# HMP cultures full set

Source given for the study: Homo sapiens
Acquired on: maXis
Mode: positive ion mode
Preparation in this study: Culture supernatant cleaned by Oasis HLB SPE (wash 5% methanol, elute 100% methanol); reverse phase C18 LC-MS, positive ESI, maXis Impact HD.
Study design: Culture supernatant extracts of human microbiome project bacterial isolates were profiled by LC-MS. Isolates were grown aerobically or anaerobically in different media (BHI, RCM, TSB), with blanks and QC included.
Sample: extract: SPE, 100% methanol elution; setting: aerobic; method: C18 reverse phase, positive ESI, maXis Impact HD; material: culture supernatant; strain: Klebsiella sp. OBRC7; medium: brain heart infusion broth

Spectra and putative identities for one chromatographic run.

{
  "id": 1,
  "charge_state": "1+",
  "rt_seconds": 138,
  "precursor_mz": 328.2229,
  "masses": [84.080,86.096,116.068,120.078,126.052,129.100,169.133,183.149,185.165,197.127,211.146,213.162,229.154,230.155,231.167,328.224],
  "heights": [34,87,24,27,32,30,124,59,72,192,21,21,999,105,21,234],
  "ion": ["","C5H12N+","","","","","C9H17N2O+","C10H19N2O+","C10H21N2O+","C10H17N2O2+","","","C11H21N2O3+","","","C16H30N3O4+ precursor"]
}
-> Likely formula C16H29N3O4 ([M+H]+, ion C16H30N3O4+). Class: Carboxylic acids and derivatives. (p = 0.98).
Candidates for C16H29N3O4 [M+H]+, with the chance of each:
  0.44 Diprotin B, CC(C)CC(NC(=O)C1CCCN1C(=O)C(N)C(C)C)C(=O)O
  0.30 CCC(C)C(NC(=O)C1CCCN1C(=O)C(N)C(C)C)C(=O)O
  0.26 other

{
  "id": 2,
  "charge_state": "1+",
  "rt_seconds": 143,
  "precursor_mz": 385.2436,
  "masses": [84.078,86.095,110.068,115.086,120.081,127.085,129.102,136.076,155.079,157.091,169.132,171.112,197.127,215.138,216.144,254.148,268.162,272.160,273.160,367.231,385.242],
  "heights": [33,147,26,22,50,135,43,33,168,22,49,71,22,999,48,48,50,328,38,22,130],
  "ion": ["","","","","C8H10N+","","C6H13N2O+","","","","C9H17N2O+","C8H15N2O2+","","C10H19N2O3+","","C12H20N3O3+","","C12H22N3O4+","","","C18H33N4O5+ precursor"]
}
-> Likely formula C18H32N4O5 ([M+H]+, ion C18H33N4O5+). Class: Polypeptides. (p = 0.97).
Candidates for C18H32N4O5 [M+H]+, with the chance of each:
  0.11 CCC(C)C(N)C(=O)NCC(=O)N1CCCC1C(=O)NC(C(=O)O)C(C)C (in silico)
  0.11 CC(C)CC(N)C(=O)NCC(=O)N1CCCC1C(=O)NC(C(=O)O)C(C)C (in silico)
  0.78 other

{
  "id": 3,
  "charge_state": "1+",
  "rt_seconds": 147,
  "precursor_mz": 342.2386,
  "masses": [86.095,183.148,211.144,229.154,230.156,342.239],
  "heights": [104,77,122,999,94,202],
  "ion": ["C5H12N+","C10H19N2O+","C11H19N2O2+","C11H21N2O3+","","C17H32N3O4+ precursor"]
}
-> [M+H]+, C17H31N3O4, CCC(C)C(N)C(=O)N1CCCC1C(=O)NC(C(=O)O)C(C)CC, diprotin A [level 2] Isomers are not excluded. Class: Organic acids and derivatives / Carboxylic acids and derivatives.

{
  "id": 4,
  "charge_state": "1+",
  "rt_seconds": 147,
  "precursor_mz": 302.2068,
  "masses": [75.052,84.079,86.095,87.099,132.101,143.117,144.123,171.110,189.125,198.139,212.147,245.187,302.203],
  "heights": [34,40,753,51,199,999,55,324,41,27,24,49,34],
  "ion": ["","","C5H12N+","","C6H14NO2+","C7H15N2O+","","","","","","C12H25N2O3+","C14H28N3O4+ precursor"]
}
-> Likely formula C14H27N3O4 ([M+H]+, ion C14H28N3O4+). (p = 0.97).
Candidates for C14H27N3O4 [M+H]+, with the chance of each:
  0.17 Gly-Ile-Ile, CCC(C)C(NC(=O)C(NC(=O)CN)C(C)CC)C(=O)O
  0.05 Gly-Leu-Ile, CCC(C)C(NC(=O)C(CC(C)C)NC(=O)CN)C(=O)O
  0.04 Gly-Ile-Leu, CCC(C)C(NC(=O)CN)C(=O)NC(CC(C)C)C(=O)O
  0.74 other

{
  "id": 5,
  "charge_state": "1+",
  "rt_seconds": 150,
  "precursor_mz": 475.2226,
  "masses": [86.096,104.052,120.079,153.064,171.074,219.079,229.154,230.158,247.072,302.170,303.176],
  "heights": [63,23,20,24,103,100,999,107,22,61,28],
  "ion": ["C5H12N+","","","","","","C11H21N2O3+","","","",""]
}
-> Likely formula C20H34N4O7S ([M+H]+, ion C20H35N4O7S+). (p = 0.97).
Candidates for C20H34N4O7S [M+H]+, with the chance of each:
  0.12 CCC(C)C(NC(=O)C1CCCN1C(=O)C(CCSC)NC(=O)C(N)CC(=O)O)C(=O)O (in silico)
  0.04 CSCCC(NC(=O)C(N)CC(=O)O)C(=O)N1CCCC1C(=O)NC(CC(C)C)C(=O)O (in silico)
  0.84 other

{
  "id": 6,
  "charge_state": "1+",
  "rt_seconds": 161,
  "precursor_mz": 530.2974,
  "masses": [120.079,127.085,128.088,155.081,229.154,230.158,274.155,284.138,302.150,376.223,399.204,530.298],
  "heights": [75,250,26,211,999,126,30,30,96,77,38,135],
  "ion": ["C8H10N+","C6H11N2O+","","C7H11N2O2+","C11H21N2O3+","","","","","","","C27H40N5O6+ precursor"]
}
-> Likely formula C27H39N5O6 ([M+H]+, ion C27H40N5O6+). Class: Polypeptides. (p = 0.99).
Candidates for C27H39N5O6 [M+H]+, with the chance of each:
  0.49 CCC(C)C(NC(=O)C1CCCN1C(=O)C(Cc1ccccc1)NC(=O)C1CCCN1C(=O)CN)C(=O)O
  0.21 CC(C)CC(NC(=O)C1CCCN1C(=O)C(Cc1ccccc1)NC(=O)C1CCCN1C(=O)CN)C(=O)O
  0.30 other

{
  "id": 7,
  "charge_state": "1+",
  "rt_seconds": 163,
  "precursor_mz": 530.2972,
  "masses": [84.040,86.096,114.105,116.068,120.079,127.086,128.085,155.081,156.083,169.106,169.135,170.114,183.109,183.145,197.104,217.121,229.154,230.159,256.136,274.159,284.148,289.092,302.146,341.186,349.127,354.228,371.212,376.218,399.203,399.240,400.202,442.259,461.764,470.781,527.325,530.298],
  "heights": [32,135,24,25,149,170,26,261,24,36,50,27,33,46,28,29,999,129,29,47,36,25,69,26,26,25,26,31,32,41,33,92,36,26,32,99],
  "ion": ["","C5H12N+","","","","C6H11N2O+","","C7H11N2O2+","","","","","","","","","C11H21N2O3+","","","C20H20N+","","","C11H20N5O5+","","","","","","","C22H31N4O3+","","","","","","C27H40N5O6+ precursor"]
}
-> Likely formula C27H39N5O6 ([M+H]+, ion C27H40N5O6+). Class: Polypeptides. (p = 0.92).
Candidates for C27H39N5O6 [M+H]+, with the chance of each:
  0.45 CCC(C)C(NC(=O)C1CCCN1C(=O)C(Cc1ccccc1)NC(=O)C1CCCN1C(=O)CN)C(=O)O
  0.14 CC(C)CC(NC(=O)C1CCCN1C(=O)C(Cc1ccccc1)NC(=O)C1CCCN1C(=O)CN)C(=O)O
  0.41 other

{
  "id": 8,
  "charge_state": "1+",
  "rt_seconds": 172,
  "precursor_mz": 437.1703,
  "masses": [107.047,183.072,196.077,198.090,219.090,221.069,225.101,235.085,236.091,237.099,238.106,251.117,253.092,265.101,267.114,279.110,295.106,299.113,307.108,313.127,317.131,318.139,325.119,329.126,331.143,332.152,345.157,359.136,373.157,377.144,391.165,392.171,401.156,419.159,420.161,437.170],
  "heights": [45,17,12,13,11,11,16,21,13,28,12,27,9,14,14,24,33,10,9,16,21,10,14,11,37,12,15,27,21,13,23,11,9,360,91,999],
  "ion": ["","","","","","","C14H13N2O+","C15H11N2O+","","","","C16H15N2O+","","","","C17H15N2O2+","C17H15N2O3+","","","","","","","","C21H19N2O2+","","","","","","C23H23N2O4+","","","C24H23N2O5+","","C24H25N2O6+ precursor"]
}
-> Likely formula C24H24N2O6 ([M+H]+, ion C24H25N2O6+). (p = 0.93)

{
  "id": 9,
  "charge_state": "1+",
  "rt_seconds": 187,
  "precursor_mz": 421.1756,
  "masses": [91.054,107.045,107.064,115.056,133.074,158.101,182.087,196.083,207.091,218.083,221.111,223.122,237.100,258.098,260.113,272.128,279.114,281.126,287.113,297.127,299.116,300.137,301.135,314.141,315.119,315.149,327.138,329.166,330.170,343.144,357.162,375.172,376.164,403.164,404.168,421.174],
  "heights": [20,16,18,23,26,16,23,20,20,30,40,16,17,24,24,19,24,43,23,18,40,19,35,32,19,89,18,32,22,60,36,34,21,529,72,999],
  "ion": ["","","","","","","","","","","C8H17N2O5+","","","","","","","C17H17N2O2+","","","C20H15N2O+","","C20H17N2O+","","","C21H19N2O+","","C22H21N2O+","","C22H19N2O2+","","C23H23N2O3+","","C24H23N2O4+","","C24H25N2O5+ precursor"]
}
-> Likely formula C24H24N2O5 ([M+H]+, ion C24H25N2O5+). (p = 0.92)

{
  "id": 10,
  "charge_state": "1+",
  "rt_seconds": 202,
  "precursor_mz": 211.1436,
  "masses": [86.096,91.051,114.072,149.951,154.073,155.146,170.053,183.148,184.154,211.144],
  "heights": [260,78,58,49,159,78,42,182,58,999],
  "ion": ["C5H12N+","C2H7N2O2+","","","C7H10N2O2+•","","","C10H19N2O+","","C11H19N2O2+ precursor"]
}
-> Likely formula C11H18N2O2 ([M+H]+, ion C11H19N2O2+). Class: Carboxylic acids and derivatives. (p = 0.94).
Candidates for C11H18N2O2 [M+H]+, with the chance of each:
  0.34 Cyclo(proline-leucine), CC(C)CC1NC(=O)C2CCCN2C1=O
  0.66 other

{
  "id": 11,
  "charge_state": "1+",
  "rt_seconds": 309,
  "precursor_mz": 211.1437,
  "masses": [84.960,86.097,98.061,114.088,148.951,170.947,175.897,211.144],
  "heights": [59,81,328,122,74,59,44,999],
  "ion": ["","C5H12N+","C5H8NO+","","","","","C11H19N2O2+ precursor"]
}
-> Likely formula C11H18N2O2 ([M+H]+, ion C11H19N2O2+). (p = 0.97).
Candidates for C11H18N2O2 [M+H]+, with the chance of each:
  0.18 Cyclo(proline-leucine), CC(C)CC1NC(=O)C2CCCN2C1=O
  0.82 other

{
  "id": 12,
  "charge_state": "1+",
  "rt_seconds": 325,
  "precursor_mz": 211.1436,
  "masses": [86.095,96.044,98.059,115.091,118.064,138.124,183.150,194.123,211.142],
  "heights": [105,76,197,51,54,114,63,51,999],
  "ion": ["C5H12N+","C5H6NO+","C5H8NO+","","C8H8N+","","","","C11H19N2O2+ precursor"]
}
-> Likely formula C11H18N2O2 ([M+H]+, ion C11H19N2O2+). Class: Carboxylic acids and derivatives. (p = 0.91).
Candidates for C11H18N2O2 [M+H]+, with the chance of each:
  0.16 Cyclo(proline-leucine), CC(C)CC1NC(=O)C2CCCN2C1=O
  0.10 CCCCC1NC(=O)C2CCCN2C1=O
  0.74 other

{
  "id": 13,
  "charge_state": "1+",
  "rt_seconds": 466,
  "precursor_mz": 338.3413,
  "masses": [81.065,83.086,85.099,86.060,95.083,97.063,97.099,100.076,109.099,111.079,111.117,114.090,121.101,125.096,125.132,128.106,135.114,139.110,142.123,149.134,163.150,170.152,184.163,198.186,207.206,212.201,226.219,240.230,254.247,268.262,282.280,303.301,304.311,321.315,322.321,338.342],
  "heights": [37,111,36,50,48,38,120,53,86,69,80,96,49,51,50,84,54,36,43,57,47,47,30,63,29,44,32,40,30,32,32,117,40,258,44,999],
  "ion": ["","C6H11+","","C4H8NO+","","C6H9O+","","C5H10NO+","","C7H11O+","C8H15+","C6H12NO+","C9H13+","C8H13O+","C9H17+","C7H14NO+","","","C8H16NO+","","","","","C12H24NO+","","C13H26NO+","","C15H30NO+","C16H32NO+","C17H34NO+","C18H36NO+","","","C22H41O+","","C22H44NO+ precursor"]
}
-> Likely formula C22H43NO ([M+H]+, ion C22H44NO+). Class: Fatty Acyls. (p = 0.97)

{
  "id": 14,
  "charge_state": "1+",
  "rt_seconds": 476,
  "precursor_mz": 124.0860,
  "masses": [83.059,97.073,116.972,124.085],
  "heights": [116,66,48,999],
  "ion": ["C4H7N2+","","","C6H10N3+ precursor"]
}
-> Composition C6H10N3+; not identified further. (p = 0.92)

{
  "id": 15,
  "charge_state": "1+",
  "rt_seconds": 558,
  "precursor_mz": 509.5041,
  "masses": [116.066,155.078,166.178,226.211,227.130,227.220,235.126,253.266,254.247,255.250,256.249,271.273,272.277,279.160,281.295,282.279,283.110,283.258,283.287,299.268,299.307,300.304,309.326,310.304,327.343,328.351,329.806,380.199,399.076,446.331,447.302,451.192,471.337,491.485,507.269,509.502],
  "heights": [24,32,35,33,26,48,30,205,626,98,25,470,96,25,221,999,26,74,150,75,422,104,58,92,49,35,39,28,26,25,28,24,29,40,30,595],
  "ion": ["","","","","","","","","C16H32NO+","","","C16H35N2O+","","","C18H37N2+","C18H36NO+","","","","C17H35N2O2+","C18H39N2O+","","C20H41N2+","","","","","","","","","","","","","C32H65N2O2+ precursor"]
}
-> Likely formula C32H64N2O2 ([M+H]+, ion C32H65N2O2+). Class: Fatty Acyls. (p = 0.92).
Candidates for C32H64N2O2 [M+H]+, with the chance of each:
  0.50 N-[2-(tetradecanoylamino)ethyl]hexadecanamide, CCCCCCCCCCCCCCCC(=O)NCCNC(=O)CCCCCCCCCCCCC
  0.50 other
